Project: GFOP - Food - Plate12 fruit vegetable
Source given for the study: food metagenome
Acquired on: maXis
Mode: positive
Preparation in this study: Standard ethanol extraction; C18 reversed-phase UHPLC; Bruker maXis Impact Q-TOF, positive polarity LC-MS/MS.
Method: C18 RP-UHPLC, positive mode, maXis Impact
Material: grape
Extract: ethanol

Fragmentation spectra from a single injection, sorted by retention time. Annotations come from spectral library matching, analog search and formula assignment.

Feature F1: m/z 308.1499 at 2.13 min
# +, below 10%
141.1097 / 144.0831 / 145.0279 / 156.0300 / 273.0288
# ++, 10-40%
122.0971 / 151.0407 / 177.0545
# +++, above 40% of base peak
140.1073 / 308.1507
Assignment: Likely formula C16H21NO5 ([M+H]+, ion C16H22NO5+). Likely class: Benzene and substituted derivatives.

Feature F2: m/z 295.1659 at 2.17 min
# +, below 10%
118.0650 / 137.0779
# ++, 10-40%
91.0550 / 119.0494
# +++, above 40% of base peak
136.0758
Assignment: H-Tyr-Leu-OH, CC(C)CC(NC(=O)C(N)Cc1ccc(O)cc1)C(=O)O or a close isomer (C15H22N2O4, [M+H]+). Likely class: Carboxylic acids and derivatives.
Structure candidates for C15H22N2O4 [M+H]+, most likely first: H-Tyr-Leu-OH, CC(C)CC(NC(=O)C(N)Cc1ccc(O)cc1)C(=O)O: 0.30 | H-Tyr-Ile-OH, CCC(C)C(NC(=O)C(N)Cc1ccc(O)cc1)C(=O)O: 0.09 | other: 0.61

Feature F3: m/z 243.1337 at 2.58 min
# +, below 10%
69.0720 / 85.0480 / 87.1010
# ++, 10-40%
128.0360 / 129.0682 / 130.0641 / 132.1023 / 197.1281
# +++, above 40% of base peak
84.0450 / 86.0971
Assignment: Ion formula C11H19N2O4+; adduct and structure open. Likely class: Carboxylic acids and derivatives.

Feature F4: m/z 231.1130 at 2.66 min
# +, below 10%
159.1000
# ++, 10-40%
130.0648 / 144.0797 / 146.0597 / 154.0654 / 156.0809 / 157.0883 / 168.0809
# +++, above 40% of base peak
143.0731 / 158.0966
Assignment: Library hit: Tetrahydroharman-3-carboxylic acid; C13H14N2O2; [M+H]+; CC1NC(C(=O)O)Cc2c1[nH]c1ccccc21. Class: Alkaloids and derivatives > Harmala alkaloids.

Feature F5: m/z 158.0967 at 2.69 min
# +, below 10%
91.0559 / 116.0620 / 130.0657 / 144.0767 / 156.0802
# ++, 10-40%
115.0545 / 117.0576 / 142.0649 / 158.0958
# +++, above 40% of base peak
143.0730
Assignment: Ion formula C11H12N+; adduct and structure open. May be an in-source fragment. Co-elutes with F4, which gives this ion as a fragment: possibly formed in the source.

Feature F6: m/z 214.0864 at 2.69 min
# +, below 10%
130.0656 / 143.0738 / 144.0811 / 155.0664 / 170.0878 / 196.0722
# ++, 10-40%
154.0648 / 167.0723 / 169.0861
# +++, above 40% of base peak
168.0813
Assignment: Ion formula C13H12NO2+; adduct and structure open. This ion alone may not settle the call.

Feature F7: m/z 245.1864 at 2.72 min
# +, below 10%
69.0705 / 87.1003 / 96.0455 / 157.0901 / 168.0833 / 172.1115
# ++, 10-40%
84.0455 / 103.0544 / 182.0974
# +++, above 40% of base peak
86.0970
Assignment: Likely formula C12H24N2O3 ([M+H]+, ion C12H25N2O3+). Likely class: Carboxylic acids and derivatives.
Structure candidates for C12H24N2O3 [M+H]+, most likely first: Leucylleucine, CC(C)CC(N)C(=O)NC(CC(C)C)C(=O)O: 0.18 | H-Leu-Ile-OH, CCC(C)C(NC(=O)C(N)CC(C)C)C(=O)O: 0.06 | Isoleucylisoleucine, CCC(C)C(N)C(=O)NC(C(=O)O)C(C)CC: 0.04 | other: 0.72

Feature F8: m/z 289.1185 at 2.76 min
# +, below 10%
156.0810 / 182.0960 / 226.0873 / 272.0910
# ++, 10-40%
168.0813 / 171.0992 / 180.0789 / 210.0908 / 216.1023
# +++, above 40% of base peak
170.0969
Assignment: Likely formula C15H16N2O4 ([M+H]+, ion C15H17N2O4+).
Structure candidates for C15H16N2O4 [M+H]+, most likely first: O=C(O)CCC1NC(C(=O)O)Cc2c1[nH]c1ccccc21: 0.49 | O=C(O)CCC1(C(=O)O)NCCc2c1[nH]c1ccccc21: 0.09 | other: 0.42

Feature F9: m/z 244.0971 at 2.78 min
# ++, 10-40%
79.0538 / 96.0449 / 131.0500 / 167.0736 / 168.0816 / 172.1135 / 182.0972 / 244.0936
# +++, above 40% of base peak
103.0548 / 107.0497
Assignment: Likely formula C14H13NO3 ([M+H]+, ion C14H14NO3+).
Structure candidates, most likely first: 3-phenyl-2-pyridin-2-yloxypropanoic acid, O=C(O)C(Cc1ccccc1)Oc1ccccn1 as [M+H]+: 0.15 | 2-(2-formylpyrrol-1-yl)-3-phenylpropanoic acid, O=Cc1cccn1C(Cc1ccccc1)C(=O)O as [M+H]+: 0.06 | 2-(3-hydroxypyridin-1-ium-1-yl)-3-phenylpropanoate, O=C(O)C(Cc1ccccc1)[n+]1cccc(O)c1 as [M]+: 0.04 | 3-(4-oxo-1-pyridinyl)-2-phenylpropanoic acid, O=C(O)C(Cn1ccc(=O)cc1)c1ccccc1 as [M+H]+: 0.04 | other: 0.71

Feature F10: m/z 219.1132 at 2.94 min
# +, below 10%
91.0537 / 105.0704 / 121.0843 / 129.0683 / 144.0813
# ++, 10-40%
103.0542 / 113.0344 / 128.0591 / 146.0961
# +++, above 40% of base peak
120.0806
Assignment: Likely formula C12H14N2O2 ([M+H]+, ion C12H15N2O2+). Likely class: Carboxylic acids and derivatives.
Structure candidates for C12H14N2O2 [M+H]+, most likely first: Cyclo(L-Phe-Ala), CC1NC(=O)C(Cc2ccccc2)NC1=O: 0.45 | other: 0.55

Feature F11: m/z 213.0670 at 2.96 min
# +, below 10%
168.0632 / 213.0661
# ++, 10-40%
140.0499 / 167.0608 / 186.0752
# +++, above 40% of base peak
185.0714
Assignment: Likely formula C12H8N2O2 ([M+H]+, ion C12H9N2O2+).
Structure candidates for C12H8N2O2 [M+H]+, most likely first: 9H-pyrido[3,4-b]indole-3-carboxylic acid, O=C(O)c1cc2c(cn1)[nH]c1ccccc12: 0.24 | 1,6-Phenazinediol, O=c1cccc2[nH]c3c(O)cccc3nc1-2: 0.05 | other: 0.71

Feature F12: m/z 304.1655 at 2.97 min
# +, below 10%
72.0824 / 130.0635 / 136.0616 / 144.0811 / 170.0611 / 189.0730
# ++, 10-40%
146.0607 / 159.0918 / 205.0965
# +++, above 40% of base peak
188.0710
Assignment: Ion formula C16H22N3O3+; adduct and structure open. Likely class: Carboxylic acids and derivatives.

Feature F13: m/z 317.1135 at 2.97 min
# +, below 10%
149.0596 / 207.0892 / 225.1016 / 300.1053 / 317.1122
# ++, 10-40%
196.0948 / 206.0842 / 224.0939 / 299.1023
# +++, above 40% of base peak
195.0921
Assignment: Likely formula C16H16N2O5 ([M+H]+, ion C16H17N2O5+).
Structure candidates for C16H16N2O5 [M+H]+, most likely first: O=C(O)C(O)C(O)CC(O)c1nccc2c1[nH]c1ccccc12 (in silico): 0.15 | other: 0.85

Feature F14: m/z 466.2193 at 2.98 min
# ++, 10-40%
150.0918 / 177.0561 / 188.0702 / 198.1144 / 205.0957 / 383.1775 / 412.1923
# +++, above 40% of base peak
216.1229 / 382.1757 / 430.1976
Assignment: Likely formula C22H31N3O8 ([M+H]+, ion C22H32N3O8+). Likely class: Carboxylic acids and derivatives.
Structure candidates for C22H31N3O8 [M+H]+, most likely first: CC(C)C(NCC(=O)C(O)C(O)C(O)CO)C(=O)NC(Cc1c[nH]c2ccccc12)C(=O)O (in silico): 0.12 | CC(C)C(NCC1(O)OC(CO)C(O)C1O)C(=O)NC(Cc1c[nH]c2ccccc12)C(=O)O (in silico): 0.07 | other: 0.81

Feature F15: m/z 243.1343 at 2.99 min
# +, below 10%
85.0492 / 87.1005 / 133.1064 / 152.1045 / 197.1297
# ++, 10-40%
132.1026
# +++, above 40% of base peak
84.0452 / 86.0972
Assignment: Ion formula C11H19N2O4+; adduct and structure open. Likely class: Carboxylic acids and derivatives.

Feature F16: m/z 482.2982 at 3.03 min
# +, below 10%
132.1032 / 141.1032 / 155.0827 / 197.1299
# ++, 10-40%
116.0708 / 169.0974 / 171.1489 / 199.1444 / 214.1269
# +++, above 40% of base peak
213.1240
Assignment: Likely formula C23H39N5O6 ([M+H]+, ion C23H40N5O6+). Likely class: Polypeptides.
Structure candidates for C23H39N5O6 [M+H]+, most likely first: CC(NC(=O)C(NC(=O)C(N)C(C)C)C(C)C)C(=O)N1CCCC1C(=O)N1CCCC1C(=O)O (in silico): 0.19 | other: 0.81

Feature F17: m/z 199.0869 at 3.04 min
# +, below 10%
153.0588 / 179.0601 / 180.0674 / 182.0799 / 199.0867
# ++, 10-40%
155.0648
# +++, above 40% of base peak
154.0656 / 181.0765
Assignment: Likely formula C12H10N2O ([M+H]+, ion C12H11N2O+).
Structure candidates for C12H10N2O [M+H]+, most likely first: OCc1nccc2c1[nH]c1ccccc12: 0.19 | 9H-pyrido[3,4-b]indol-3-ylmethanol, OCc1cc2c(cn1)[nH]c1ccccc12: 0.12 | other: 0.69

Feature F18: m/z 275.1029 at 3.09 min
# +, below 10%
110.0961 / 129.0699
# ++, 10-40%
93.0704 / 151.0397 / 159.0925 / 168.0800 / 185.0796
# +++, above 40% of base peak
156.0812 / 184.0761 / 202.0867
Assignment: Formula C14H14N2O4 ([M+H]+), rings plus double bonds: 9. No structure assigned.

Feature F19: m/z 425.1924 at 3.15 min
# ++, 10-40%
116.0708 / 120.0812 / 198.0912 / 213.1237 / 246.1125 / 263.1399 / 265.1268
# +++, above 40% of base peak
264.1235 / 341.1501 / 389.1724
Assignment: Likely formula C20H28N2O8 ([M+H]+, ion C20H29N2O8+). Likely class: Carboxylic acids and derivatives.
Structure candidates for C20H28N2O8 [M+H]+, most likely first: O=C(CNC(Cc1ccccc1)C(=O)N1CCCC1C(=O)O)C(O)C(O)C(O)CO (in silico): 0.19 | O=C(O)C1CCCN1C(=O)C(Cc1ccccc1)NCC1(O)OC(CO)C(O)C1O (in silico): 0.04 | other: 0.77

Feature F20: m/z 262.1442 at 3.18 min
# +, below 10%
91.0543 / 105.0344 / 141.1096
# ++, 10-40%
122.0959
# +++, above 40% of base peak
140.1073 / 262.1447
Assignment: Likely formula C15H19NO3 ([M+H]+, ion C15H20NO3+). Likely class: Benzene and substituted derivatives.
Structure candidates for C15H19NO3 [M+H]+, most likely first: CN1C2CC(O)CC1C(OC(=O)c1ccccc1)C2: 0.10 | CN1C2CC(OC(=O)c3ccccc3)CC1C(O)C2: 0.06 | Hydroxytropacocaine, CN1C2CCC1(O)CC(OC(=O)c1ccccc1)C2: 0.03 | other: 0.81

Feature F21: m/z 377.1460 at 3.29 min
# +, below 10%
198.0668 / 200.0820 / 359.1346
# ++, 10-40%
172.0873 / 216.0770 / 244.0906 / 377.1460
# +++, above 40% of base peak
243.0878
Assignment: Putatively Riboflavin (C17H20N4O6, [M+H]+): Cc1cc2nc3c(=O)[nH]c(=O)nc-3n(CC(O)C(O)C(O)CO)c2cc1C

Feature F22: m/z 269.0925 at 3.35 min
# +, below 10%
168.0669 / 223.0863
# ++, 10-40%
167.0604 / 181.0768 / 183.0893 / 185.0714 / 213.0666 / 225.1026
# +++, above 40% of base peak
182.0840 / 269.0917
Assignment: Likely formula C15H12N2O3 ([M+H]+, ion C15H13N2O3+).

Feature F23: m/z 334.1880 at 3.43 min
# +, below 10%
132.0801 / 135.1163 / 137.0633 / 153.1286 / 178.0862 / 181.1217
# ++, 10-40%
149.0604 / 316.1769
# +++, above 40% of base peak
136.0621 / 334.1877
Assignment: Likely formula C16H23N5O3 ([M+H]+, ion C16H24N5O3+).
Structure candidates for C16H23N5O3 [M+H]+, most likely first: O=C(O)CCCCCCCCCC(=O)Nc1ncnc2nc[nH]c12 (in silico): 0.18 | other: 0.82

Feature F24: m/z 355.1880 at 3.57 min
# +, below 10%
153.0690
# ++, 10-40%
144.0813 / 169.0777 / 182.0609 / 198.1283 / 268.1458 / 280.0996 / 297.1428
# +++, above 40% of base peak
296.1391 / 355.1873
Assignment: Likely formula C18H22N6O2 ([M+H]+, ion C18H23N6O2+).
Structure candidates for C18H22N6O2 [M+H]+, most likely first: NC(N)=NCCCC1NC(=O)C2Cc3c([nH]c4ccccc34)CN2C1=O: 0.52 | other: 0.48

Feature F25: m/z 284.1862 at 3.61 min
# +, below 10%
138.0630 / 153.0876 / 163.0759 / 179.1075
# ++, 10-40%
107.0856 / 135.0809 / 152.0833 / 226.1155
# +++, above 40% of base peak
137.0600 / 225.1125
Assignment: Ion formula C15H26NO4+; adduct and structure open.

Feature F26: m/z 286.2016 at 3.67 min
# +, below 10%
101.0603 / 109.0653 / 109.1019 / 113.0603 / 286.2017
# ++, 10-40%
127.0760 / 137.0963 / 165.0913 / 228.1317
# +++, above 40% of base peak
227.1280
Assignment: Ion formula C15H28NO4+; adduct and structure open.

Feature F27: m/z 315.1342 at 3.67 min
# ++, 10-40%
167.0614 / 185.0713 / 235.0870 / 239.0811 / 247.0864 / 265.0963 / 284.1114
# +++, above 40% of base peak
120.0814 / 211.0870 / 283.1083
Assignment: Likely formula C17H18N2O4 ([M+H]+, ion C17H19N2O4+). Likely class: Harmala alkaloids.
Structure candidates for C17H18N2O4 [M+H]+, most likely first: COC(CC(=O)c1nccc2c1[nH]c1ccccc12)C(O)CO (in silico): 0.13 | other: 0.87

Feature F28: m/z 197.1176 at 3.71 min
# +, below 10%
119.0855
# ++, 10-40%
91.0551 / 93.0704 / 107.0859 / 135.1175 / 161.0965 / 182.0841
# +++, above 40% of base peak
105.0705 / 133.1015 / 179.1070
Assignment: [M+H]+ of Loliolide (C11H16O3); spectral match. CC1(C)CC(O)CC2(C)OC(=O)C=C12

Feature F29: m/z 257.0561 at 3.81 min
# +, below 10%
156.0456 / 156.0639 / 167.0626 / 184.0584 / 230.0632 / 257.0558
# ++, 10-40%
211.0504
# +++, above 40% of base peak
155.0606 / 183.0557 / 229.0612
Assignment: Ion formula C13H9N2O4+; adduct and structure open.

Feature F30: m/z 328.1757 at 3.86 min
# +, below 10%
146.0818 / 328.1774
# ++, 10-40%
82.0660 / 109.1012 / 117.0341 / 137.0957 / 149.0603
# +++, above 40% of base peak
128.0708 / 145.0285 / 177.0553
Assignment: Formula only (level 4): C16H25NO6, [M+H]+.

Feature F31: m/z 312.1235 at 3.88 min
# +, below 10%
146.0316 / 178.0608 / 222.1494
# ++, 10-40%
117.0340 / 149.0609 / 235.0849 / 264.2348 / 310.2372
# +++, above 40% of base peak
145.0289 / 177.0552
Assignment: Ion formula C18H18NO4+; adduct and structure open.

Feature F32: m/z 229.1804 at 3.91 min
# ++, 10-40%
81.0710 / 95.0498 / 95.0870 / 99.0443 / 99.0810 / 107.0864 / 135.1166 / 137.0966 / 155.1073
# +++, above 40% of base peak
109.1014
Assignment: Likely formula C13H24O3 ([M+H]+, ion C13H25O3+).

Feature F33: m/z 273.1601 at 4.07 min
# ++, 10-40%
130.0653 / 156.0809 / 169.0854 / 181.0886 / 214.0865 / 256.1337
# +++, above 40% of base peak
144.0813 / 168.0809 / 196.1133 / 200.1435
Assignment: Likely formula C16H20N2O2 ([M+H]+, ion C16H21N2O2+).
Structure candidates for C16H20N2O2 [M+H]+, most likely first: CC(C)CC1NC(C(=O)O)Cc2c1[nH]c1ccccc21: 0.25 | CCCCC1NC(C(=O)O)Cc2c1[nH]c1ccccc21: 0.06 | CC(C)=CCc1[nH]c2ccccc2c1CC(N)C(=O)O: 0.04 | other: 0.65

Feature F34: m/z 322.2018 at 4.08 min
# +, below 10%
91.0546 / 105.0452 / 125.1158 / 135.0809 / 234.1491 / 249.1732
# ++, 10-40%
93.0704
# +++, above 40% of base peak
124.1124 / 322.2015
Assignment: Likely formula C18H27NO4 ([M+H]+, ion C18H28NO4+).

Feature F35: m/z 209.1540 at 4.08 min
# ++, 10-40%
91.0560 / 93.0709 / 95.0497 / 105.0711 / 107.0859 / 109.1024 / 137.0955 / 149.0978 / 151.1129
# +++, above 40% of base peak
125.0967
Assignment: Ion formula C13H21O2+; adduct and structure open.

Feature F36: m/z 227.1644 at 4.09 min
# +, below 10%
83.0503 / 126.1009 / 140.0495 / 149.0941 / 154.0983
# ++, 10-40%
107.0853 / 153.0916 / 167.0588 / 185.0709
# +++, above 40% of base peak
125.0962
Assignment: Ion formula C13H23O3+; adduct and structure open. This ion alone may not settle the call.

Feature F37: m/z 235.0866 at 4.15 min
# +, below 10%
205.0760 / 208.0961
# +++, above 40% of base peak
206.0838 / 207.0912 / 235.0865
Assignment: Likely formula C15H10N2O ([M+H]+, ion C15H11N2O+).

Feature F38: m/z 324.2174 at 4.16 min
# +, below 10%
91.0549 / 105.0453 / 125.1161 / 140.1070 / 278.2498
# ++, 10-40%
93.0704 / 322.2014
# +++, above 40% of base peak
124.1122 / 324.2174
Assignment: Likely formula C18H29NO4 ([M+H]+, ion C18H30NO4+).
Structure candidates for C18H29NO4 [M+H]+, most likely first: CN1C2CCC1CC(OC(=O)C1C(O)C(O)C3CC1C3(C)C)C2: 0.24 | other: 0.76
